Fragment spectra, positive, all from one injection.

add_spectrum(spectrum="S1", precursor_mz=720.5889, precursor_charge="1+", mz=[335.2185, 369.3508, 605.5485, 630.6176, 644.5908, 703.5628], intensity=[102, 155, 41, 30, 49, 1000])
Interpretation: The ion is C45H79NNaO4+. This ion alone may not settle the call. RT = 512 s.
Peaks:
  335.2185 C18H32NaO4+
  703.5628 C45H76NaO4+ loss of NH3

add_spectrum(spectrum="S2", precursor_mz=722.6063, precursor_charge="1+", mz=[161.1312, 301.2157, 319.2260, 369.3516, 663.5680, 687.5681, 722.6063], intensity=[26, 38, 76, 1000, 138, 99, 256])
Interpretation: [M+NH4]+ of CE 20:4;O2, C47H76O4. RT = 514 s.
Peaks:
  319.2260 C20H31O3+
  369.3516 C27H45+
  663.5680 C45H75O3+ loss of C2H5NO
  687.5681 C47H75O3+ loss of H2O + NH3
  722.6063 precursor

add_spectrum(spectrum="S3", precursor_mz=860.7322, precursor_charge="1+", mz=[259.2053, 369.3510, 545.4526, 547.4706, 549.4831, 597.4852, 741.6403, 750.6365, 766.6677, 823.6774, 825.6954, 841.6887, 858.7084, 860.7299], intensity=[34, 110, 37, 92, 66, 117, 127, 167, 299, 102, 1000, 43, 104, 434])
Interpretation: The ion is C53H98NO7+. Class: Glycerolipids. RT = 526 s.
Peaks:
  369.3510 C27H45+
  547.4706 C35H63O4+
  741.6403 C48H85O5+
  750.6365 C46H86O7+•
  766.6677 C50H88NO4+ loss of C3H10O3
  825.6954 C53H93O6+ loss of H2O + NH3
  860.7299 precursor

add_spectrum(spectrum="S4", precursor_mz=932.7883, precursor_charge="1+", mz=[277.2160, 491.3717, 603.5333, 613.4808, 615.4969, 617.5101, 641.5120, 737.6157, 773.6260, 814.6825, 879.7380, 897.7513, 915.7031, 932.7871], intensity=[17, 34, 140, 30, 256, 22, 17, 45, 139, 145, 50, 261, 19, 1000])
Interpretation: Level 3: C57H102O8 | [M+NH4]+ | TG 54:4;O2 or isomer. Class: triacylglycerol. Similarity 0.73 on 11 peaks. RT = 534 s.
Peaks:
  277.2160 C18H29O2+
  491.3717 C30H51O5+
  897.7513 C57H101O7+ loss of H2O + NH3
  932.7871 precursor

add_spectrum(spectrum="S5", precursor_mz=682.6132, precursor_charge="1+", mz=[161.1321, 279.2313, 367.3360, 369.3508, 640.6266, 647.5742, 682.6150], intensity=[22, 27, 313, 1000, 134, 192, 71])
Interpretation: The ion is C45H80NO3+. Class: Steroids and steroid derivatives. RT = 554 s.
Peaks:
  367.3360 C27H43+
  369.3508 C27H45+
  647.5742 C45H75O2+ loss of H2O + NH3
  682.6150 precursor

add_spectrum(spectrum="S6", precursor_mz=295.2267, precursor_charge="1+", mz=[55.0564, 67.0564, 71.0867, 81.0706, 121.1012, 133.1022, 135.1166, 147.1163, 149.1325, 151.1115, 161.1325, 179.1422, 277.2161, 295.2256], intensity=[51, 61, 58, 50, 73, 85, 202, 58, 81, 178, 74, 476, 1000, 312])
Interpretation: FA 18:3;O, C18H30O3, [M+H]+ (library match). Only the carbons, unsaturation and extra oxygens of the chain are known. Compound class: fatty acid. RT = 571 s.
Peaks:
  81.0706 C6H9+
  121.1012 C9H13+
  133.1022 C10H13+
  135.1166 C10H15+
  147.1163 C11H15+
  149.1325 C11H17+
  151.1115 C10H15O+
  161.1325 C12H17+
  179.1422 C12H19O+
  277.2161 C18H29O2+ loss of H2O
  295.2256 precursor

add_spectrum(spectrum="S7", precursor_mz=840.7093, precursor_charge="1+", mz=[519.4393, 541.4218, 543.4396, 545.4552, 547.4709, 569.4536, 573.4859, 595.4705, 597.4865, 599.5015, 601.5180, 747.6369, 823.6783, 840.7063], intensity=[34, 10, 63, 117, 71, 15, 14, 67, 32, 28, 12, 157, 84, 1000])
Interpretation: The ion is C53H94NO6+. Class: Glycerolipids. RT = 578 s.
Peaks:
  519.4393 C33H59O4+
  541.4218 C35H57O4+
  543.4396 C35H59O4+
  545.4552 C35H61O4+
  547.4709 C35H63O4+
  569.4536 C37H61O4+
  573.4859 C37H65O4+
  595.4705 C39H63O4+
  597.4865 C39H65O4+
  599.5015 C39H67O4+
  601.5180 C39H69O4+
  747.6369 C46H85NO6+•
  823.6783 C53H91O6+ loss of NH3
  840.7063 precursor

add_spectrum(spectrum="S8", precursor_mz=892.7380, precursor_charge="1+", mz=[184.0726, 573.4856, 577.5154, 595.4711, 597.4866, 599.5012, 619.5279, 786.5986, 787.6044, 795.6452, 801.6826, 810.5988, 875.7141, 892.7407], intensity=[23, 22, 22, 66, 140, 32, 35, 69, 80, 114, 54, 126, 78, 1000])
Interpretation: The ion is C57H98NO6+. Class: Glycerolipids. RT = 585 s.
Peaks:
  184.0726 C9H12O4+•
  573.4856 C37H65O4+
  577.5154 C37H69O4+
  595.4711 C39H63O4+
  597.4866 C39H65O4+
  599.5012 C39H67O4+
  619.5279 C39H71O5+
  795.6452 C51H87O6+ loss of C6H11N
  875.7141 C57H95O6+ loss of NH3
  892.7407 precursor

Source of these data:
Organism: Homo sapiens
Study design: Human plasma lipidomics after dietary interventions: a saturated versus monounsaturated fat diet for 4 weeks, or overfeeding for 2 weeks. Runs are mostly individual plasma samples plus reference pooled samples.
Material: plasma
Dataset: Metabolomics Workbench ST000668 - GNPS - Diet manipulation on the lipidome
Tags: Metabolomics Workbench, ST000668, MS analysis
